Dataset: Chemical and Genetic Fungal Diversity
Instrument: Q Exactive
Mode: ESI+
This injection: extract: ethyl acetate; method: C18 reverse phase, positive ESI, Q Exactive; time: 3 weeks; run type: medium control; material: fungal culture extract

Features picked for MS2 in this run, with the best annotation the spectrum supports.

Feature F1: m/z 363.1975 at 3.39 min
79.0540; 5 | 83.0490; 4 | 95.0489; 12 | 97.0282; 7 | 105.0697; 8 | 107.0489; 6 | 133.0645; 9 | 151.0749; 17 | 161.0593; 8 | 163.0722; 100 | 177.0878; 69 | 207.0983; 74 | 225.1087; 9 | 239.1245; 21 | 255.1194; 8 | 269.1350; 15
Ion C13H27N6O6+, likely [M+H]+ of C13H26N6O6; structure open. Estimated probability 0.91.
Peaks:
  269.1350 C10H17N6O3+ loss of C3H10O3
  177.0878 C7H9N6+
  163.0722 C6H7N6+
  151.0749 C9H11O2+
  133.0645 C9H9O+
  107.0489 C7H7O+
  105.0697 C8H9+
  97.0282 C5H5O2+
  95.0489 C6H7O+
  83.0490 C5H7O+
  79.0540 C6H7+
Candidates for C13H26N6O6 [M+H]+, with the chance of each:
  0.46 COCN(CO)c1nc(N(CO)COC)nc(N(COC)COC)n1
  0.23 COCN(COC)c1nc(N(CO)CO)nc(N(COC)COC)n1
  0.31 not listed

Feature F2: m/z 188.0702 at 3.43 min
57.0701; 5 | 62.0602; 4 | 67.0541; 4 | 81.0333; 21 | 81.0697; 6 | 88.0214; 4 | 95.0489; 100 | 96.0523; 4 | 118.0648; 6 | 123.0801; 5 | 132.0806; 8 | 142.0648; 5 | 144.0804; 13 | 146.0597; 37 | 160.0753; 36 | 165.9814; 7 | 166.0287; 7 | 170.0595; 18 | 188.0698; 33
Composition C11H10NO2+; not identified further. Estimated probability 1.00.
Peaks:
  188.0698 precursor
  170.0595 C11H8NO+ loss of H2O
  160.0753 C10H10NO+ loss of CO
  146.0597 C9H8NO+ loss of C2H2O
  144.0804 C10H10N+ loss of CO2
  142.0648 C10H8N+ loss of CH2O2
  132.0806 C9H10N+ loss of C2O2
  118.0648 C8H8N+ loss of C3H2O2
  95.0489 C6H7O+ loss of C5H3NO
  81.0333 C5H5O+
  67.0541 C5H7+

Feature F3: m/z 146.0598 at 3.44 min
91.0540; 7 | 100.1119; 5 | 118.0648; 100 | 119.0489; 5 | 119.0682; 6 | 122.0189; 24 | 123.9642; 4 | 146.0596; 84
Composition C9H8NO+; not identified further. Estimated probability 1.00.
Peaks:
  146.0596 precursor
  119.0489 C8H7O+ loss of HCN
  118.0648 C8H8N+ loss of CO
  91.0540 C7H7+ loss of C2HNO

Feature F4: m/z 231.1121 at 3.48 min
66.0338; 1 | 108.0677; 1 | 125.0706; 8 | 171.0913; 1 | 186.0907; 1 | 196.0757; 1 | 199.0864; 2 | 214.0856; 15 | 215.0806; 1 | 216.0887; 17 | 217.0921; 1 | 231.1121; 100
Ion C13H15N2O2+, likely [M+H]+ of C13H14N2O2; structure open. Estimated probability 0.97.
Peaks:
  231.1121 precursor
  216.0887 C12H12N2O2+•
  215.0806 C12H11N2O2+ loss of CH4
  214.0856 C13H12NO2+ loss of NH3
  199.0864 C12H11N2O+ loss of CH4O
  196.0757 C13H10NO+ loss of H2O + NH3
  186.0907 C12H12NO+ loss of CH3NO
  171.0913 C11H11N2+ loss of C2H4O2
  125.0706 C6H9N2O+
  66.0338 C4H4N+

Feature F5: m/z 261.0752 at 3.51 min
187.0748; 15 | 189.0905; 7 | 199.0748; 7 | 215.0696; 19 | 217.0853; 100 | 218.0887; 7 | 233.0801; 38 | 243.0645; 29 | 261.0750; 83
Ion C14H13O5+, likely [M+H]+ of C14H12O5; structure open. Estimated probability 0.90.
Peaks:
  261.0750 precursor
  243.0645 C14H11O4+ loss of H2O
  233.0801 C13H13O4+ loss of CO
  217.0853 C13H13O3+ loss of CO2
  215.0696 C13H11O3+ loss of CH2O2
  199.0748 C13H11O2+ loss of CH2O3
  189.0905 C12H13O2+ loss of C2O3
  187.0748 C12H11O2+ loss of C2H2O3
Candidates, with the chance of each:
  0.19 1-deoxyrubralactone, COc1cc(O)c2c(=O)oc3c(c2c1)C(C)CC3=O as [M+H]+
  0.07 Alternarienonic acid, COc1cc(O)c(C(=O)O)c(C2=C(C)CC(O)C2=O)c1 as [M+H-H2O]+
  0.74 not listed

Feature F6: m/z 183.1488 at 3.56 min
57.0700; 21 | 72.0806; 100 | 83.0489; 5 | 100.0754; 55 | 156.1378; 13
Composition C10H19N2O+; not identified further. Estimated probability 1.00.
Peaks:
  156.1378 C9H18NO+ loss of HCN
  100.0754 C5H10NO+ loss of C5H9N
  83.0489 C5H7O+
  72.0806 C4H10N+
  57.0700 C4H9+

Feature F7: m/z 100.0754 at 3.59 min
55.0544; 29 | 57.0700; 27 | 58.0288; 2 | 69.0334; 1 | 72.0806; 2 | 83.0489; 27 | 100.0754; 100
Composition C5H10NO+; not identified further. Estimated probability 1.00.
Peaks:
  100.0754 precursor
  83.0489 C5H7O+ loss of NH3
  72.0806 C4H10N+ loss of CO
  69.0334 C4H5O+ loss of CH5N
  58.0288 C2H4NO+ loss of C3H6
  57.0700 C4H9+ loss of HNCO
  55.0544 C4H7+ loss of CH3NO

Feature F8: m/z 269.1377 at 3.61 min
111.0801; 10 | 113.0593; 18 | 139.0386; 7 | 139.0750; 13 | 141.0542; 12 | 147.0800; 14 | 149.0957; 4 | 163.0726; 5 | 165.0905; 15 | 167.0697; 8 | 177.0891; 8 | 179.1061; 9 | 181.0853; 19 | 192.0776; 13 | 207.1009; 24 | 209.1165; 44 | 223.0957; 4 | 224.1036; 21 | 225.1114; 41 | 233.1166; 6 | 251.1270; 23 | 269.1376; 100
Composition C14H21O5+; not identified further. Estimated probability 1.00.
Peaks:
  269.1376 precursor
  251.1270 C14H19O4+ loss of H2O
  233.1166 C14H17O3+ loss of 2 H2O
  225.1114 C12H17O4+ loss of C2H4O
  224.1036 C12H16O4+•
  223.0957 C12H15O4+ loss of C2H6O
  209.1165 C12H17O3+ loss of C2H4O2
  207.1009 C12H15O3+ loss of C2H6O2
  192.0776 C11H12O3+•
  181.0853 C10H13O3+ loss of C4H8O2
  179.1061 C11H15O2+ loss of C3H6O3
  167.0697 C9H11O3+
  165.0905 C10H13O2+
  149.0957 C10H13O+
  147.0800 C10H11O+
  141.0542 C7H9O3+
  139.0750 C8H11O2+
  139.0386 C7H7O3+
  113.0593 C6H9O2+
  111.0801 C7H11O+

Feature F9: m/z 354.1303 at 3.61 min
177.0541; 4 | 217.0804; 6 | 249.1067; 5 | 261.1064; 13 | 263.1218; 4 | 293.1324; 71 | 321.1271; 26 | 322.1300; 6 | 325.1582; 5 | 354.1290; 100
No annotation.

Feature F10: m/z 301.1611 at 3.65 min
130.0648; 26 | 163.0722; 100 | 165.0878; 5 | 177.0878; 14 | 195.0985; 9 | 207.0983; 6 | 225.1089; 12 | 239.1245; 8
Ion C11H21N6O4+, likely [M+H]+ of C11H20N6O4; structure open. Estimated probability 0.93.
Peaks:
  239.1245 C9H15N6O2+ loss of C2H6O2
  225.1089 C8H13N6O2+ loss of C3H8O2
  207.0983 C8H11N6O+ loss of C3H10O3
  195.0985 C7H11N6O+
  165.0878 C6H9N6+
  163.0722 C6H7N6+
Candidates, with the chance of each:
  0.18 COCNc1nc(N(CO)COC)nc(N(CO)COC)n1 as [M+H-H2O]+
  0.07 COCNc1nc(NC(C)=O)nc(N(COC)COC)n1 as [M+H]+
  0.06 COCN(CO)c1nc(NCO)nc(N(COC)COC)n1 as [M+H-H2O]+
  0.04 COCNc1nc(N(C)COC)nc(N(C=O)COC)n1 as [M+H]+
  0.65 not listed

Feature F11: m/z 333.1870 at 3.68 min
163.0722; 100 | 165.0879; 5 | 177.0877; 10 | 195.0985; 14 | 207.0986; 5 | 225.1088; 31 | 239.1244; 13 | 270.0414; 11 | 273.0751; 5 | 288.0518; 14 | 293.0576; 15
Ion C12H25N6O5+, likely [M+H]+ of C12H24N6O5; structure open. Estimated probability 0.94.
Peaks:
  239.1244 C9H15N6O2+ loss of C3H10O3
  177.0877 C7H9N6+
  165.0879 C6H9N6+
  163.0722 C6H7N6+
Candidates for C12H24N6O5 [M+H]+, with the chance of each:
  0.47 COCN(COC)c1nc(NCO)nc(N(COC)COC)n1
  0.30 COCNc1nc(N(CO)COC)nc(N(COC)COC)n1
  0.23 not listed

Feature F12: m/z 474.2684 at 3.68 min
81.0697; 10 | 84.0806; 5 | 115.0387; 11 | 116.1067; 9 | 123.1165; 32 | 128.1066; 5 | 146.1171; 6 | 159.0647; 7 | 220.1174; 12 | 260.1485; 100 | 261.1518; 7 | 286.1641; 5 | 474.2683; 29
Ion C23H40NO9+, likely [M+H]+ of C23H39NO9; structure open. Estimated probability 0.93.
Peaks:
  474.2683 precursor
  286.1641 C14H24NO5+
  260.1485 C12H22NO5+
  220.1174 C9H18NO5+
  159.0647 C7H11O4+
  146.1171 C7H16NO2+
  128.1066 C7H14NO+
  123.1165 C9H15+
  116.1067 C6H14NO+
  115.0387 C5H7O3+
  84.0806 C5H10N+
  81.0697 C6H9+
Candidates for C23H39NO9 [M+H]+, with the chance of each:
  0.22 COC(=O)CCC(=O)OCCOCCN1C(C)(C)CC(OC(=O)CCC(=O)OC)CC1(C)C (in silico)
  0.78 not listed

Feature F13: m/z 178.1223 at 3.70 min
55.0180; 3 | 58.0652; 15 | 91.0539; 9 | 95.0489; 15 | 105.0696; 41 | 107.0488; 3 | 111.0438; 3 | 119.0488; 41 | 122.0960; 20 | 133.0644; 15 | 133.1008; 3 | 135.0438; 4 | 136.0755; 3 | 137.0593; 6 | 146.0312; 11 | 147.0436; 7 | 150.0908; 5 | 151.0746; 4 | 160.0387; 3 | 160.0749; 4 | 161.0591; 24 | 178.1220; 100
Composition C11H16NO+; not identified further. Estimated probability 0.96.
Peaks:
  178.1220 precursor
  150.0908 C9H12NO+ loss of C2H4
  136.0755 C8H10NO+ loss of C3H6
  133.1008 C10H13+ loss of CH3NO
  133.0644 C9H9O+ loss of C2H7N
  122.0960 C8H12N+ loss of C3H4O
  119.0488 C8H7O+ loss of C3H9N
  107.0488 C7H7O+ loss of C4H9N
  105.0696 C8H9+ loss of C3H7NO
  95.0489 C6H7O+ loss of C5H9N
  91.0539 C7H7+ loss of C4H9NO
  58.0652 C3H8N+
  55.0180 C3H3O+
Candidates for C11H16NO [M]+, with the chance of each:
  0.25 (2-formylphenyl)methyl-trimethylazanium, C[N+](C)(C)Cc1ccccc1C=O
  0.04 trimethyl(phenacyl)azanium, C[N+](C)(C)CC(=O)c1ccccc1
  0.03 (3-formylphenyl)methyl-trimethylazanium, C[N+](C)(C)Cc1cccc(C=O)c1
  0.68 not listed

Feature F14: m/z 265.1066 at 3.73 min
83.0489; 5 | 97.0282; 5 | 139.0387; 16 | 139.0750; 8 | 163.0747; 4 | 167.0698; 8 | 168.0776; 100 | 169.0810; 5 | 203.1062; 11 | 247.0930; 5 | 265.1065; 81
Composition C14H17O5+; not identified further. Estimated probability 0.99.
Peaks:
  265.1065 precursor
  203.1062 C13H15O2+ loss of CH2O3
  168.0776 C9H12O3+•
  167.0698 C9H11O3+ loss of C5H6O2
  163.0747 C10H11O2+
  139.0750 C8H11O2+
  139.0387 C7H7O3+
  97.0282 C5H5O2+
  83.0489 C5H7O+

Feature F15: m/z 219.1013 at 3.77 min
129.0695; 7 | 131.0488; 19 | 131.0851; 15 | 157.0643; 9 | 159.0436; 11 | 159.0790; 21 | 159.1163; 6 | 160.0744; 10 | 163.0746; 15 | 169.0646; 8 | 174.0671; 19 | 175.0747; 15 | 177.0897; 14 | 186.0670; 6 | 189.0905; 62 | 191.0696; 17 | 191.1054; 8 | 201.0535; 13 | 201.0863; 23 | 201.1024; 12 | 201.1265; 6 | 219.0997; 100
Composition C13H15O3+; not identified further. Estimated probability 0.99.
Peaks:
  219.0997 precursor
  191.1054 C12H15O2+ loss of CO
  191.0696 C11H11O3+ loss of C2H4
  189.0905 C12H13O2+ loss of CH2O
  177.0897 C11H13O2+ loss of C2H2O
  175.0747 C11H11O2+ loss of C2H4O
  174.0671 C11H10O2+•
  169.0646 C12H9O+ loss of CH6O2
  163.0746 C10H11O2+ loss of C3H4O
  159.0790 C11H11O+ loss of C2H4O2
  159.0436 C10H7O2+ loss of C3H8O
  157.0643 C11H9O+ loss of C2H6O2
  131.0851 C10H11+ loss of C3H4O3
  131.0488 C9H7O+ loss of C4H8O2
  129.0695 C10H9+ loss of C3H6O3
Candidates, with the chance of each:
  0.06 6-(4-hydroxy-3-methoxyphenyl)hexa-3,5-dien-2-one, COc1cc(C=CC=CC(C)=O)ccc1O as [M+H]+
  0.04 CC(=O)c1ccc2c(c1)C(O)C(C(C)(C)O)O2 as [M+H-H2O]+
  0.03 1-(4-hydroxy-3-methoxyphenyl)hexa-1,4-dien-3-one, CC=CC(=O)C=Cc1ccc(O)c(OC)c1 as [M+H]+
  0.87 not listed

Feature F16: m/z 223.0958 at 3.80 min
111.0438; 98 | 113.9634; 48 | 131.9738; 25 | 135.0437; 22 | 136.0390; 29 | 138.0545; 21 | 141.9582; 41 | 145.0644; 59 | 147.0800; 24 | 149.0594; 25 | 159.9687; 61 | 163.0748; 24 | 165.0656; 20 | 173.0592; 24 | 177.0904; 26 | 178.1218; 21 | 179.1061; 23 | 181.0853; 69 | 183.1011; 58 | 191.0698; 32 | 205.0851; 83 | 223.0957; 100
Ion C12H15O4+, likely [M+H]+ of C12H14O4; structure open. Estimated probability 0.86.
Peaks:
  223.0957 precursor
  205.0851 C12H13O3+ loss of H2O
  191.0698 C11H11O3+ loss of CH4O
  181.0853 C10H13O3+ loss of C2H2O
  179.1061 C11H15O2+ loss of CO2
  177.0904 C11H13O2+ loss of CH2O2
  173.0592 C11H9O2+ loss of CH6O2
  163.0748 C10H11O2+ loss of C2H4O2
  149.0594 C9H9O2+ loss of C3H6O2
  147.0800 C10H11O+ loss of C2H4O3
  145.0644 C10H9O+ loss of C2H6O3
  135.0437 C8H7O2+ loss of C4H8O2
  111.0438 C6H7O2+

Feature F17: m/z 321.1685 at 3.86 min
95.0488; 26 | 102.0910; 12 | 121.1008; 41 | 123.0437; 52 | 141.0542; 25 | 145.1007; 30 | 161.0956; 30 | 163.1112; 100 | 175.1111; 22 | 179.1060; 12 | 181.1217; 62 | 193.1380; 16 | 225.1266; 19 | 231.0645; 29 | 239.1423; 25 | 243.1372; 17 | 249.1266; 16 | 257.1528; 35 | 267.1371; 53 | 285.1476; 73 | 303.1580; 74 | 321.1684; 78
Ion C18H25O5+, likely [M+H]+ of C18H24O5; structure open. Estimated probability 0.97.
Peaks:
  321.1684 precursor
  303.1580 C18H23O4+ loss of H2O
  285.1476 C18H21O3+ loss of 2 H2O
  267.1371 C18H19O2+ loss of 3 H2O
  257.1528 C17H21O2+ loss of CH2O2 + H2O
  249.1266 C18H17O+ loss of H8O4
  243.1372 C16H19O2+ loss of C2H6O3
  239.1423 C17H19O+ loss of CH6O4
  225.1266 C16H17O+ loss of C2H8O4
  181.1217 C11H17O2+
  179.1060 C11H15O2+
  175.1111 C12H15O+
  163.1112 C11H15O+
  161.0956 C11H13O+
  145.1007 C11H13+
  141.0542 C7H9O3+
  123.0437 C7H7O2+
  121.1008 C9H13+
  95.0488 C6H7O+
Candidates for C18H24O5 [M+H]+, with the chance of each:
  0.04 CC12CCC3C(CCC4(O)C(O)C(=O)C=CC34O)C1CCC2=O
  0.03 Tricycloalternarene L, CC(CCC(=O)O)C1=CCC2(C)OC3=C(CC12)C(=O)CCC3O
  0.03 Tricycloalternarene a, CC(CCC(=O)O)C1=CCC2(C)OC3=C(CC12)C(=O)C(O)CC3
  0.90 not listed

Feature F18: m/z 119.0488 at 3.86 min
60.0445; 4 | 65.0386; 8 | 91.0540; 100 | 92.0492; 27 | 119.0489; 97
Composition C8H7O+; not identified further. Possibly formed in the source. Estimated probability 0.99.
Peaks:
  119.0489 precursor
  91.0540 C7H7+ loss of CO
  65.0386 C5H5+ loss of C3H2O

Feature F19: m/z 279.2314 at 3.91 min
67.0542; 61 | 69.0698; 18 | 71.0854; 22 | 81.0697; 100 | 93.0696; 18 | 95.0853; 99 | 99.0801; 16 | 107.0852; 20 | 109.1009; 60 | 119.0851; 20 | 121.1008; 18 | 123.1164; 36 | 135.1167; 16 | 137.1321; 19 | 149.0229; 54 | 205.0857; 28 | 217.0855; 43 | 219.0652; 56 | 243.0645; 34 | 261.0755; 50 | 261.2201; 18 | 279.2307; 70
Composition C18H31O2+; not identified further. Possibly formed in the source. Estimated probability 1.00.
Peaks:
  279.2307 precursor
  261.2201 C18H29O+ loss of H2O
  137.1321 C10H17+
  135.1167 C10H15+
  123.1164 C9H15+
  121.1008 C9H13+
  119.0851 C9H11+
  109.1009 C8H13+
  107.0852 C8H11+
  99.0801 C6H11O+
  95.0853 C7H11+
  93.0696 C7H9+
  81.0697 C6H9+
  71.0854 C5H11+
  69.0698 C5H9+
  67.0542 C5H7+

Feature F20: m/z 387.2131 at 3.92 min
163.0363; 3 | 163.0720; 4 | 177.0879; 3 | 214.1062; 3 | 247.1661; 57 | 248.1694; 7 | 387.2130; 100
Ion C21H32NaO5+, likely [M+Na]+ of C21H32O5; structure open. Estimated probability 0.94.
Peaks:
  387.2130 precursor
  247.1661 C14H24NaO2+
  177.0879 C9H14NaO2+
  163.0720 C8H12NaO2+
  163.0363 C7H8NaO3+
Candidates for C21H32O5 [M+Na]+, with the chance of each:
  0.21 Talarolutin B, CC1CC(=O)C2=C(O1)OC1(C)CCC3C(C)(C)C(O)CC(O)C3(C)C1C2
  0.11 Tricycloalternarene 6a, CC(CCC(O)C(C)(C)O)C1=CCC2(C)OC3=C(CC12)C(=O)CCC3O
  0.11 Tricycloalternarene E, CC(CO)CCCC(C)C1=CCC2(C)OC3=C(CC12O)C(=O)C(O)CC3
  0.08 Tricycloalternarene 6b, CC(CCC(O)C(C)(C)O)C1=CCC2(C)OC3=C(CC12)C(=O)C(O)CC3
  0.49 not listed
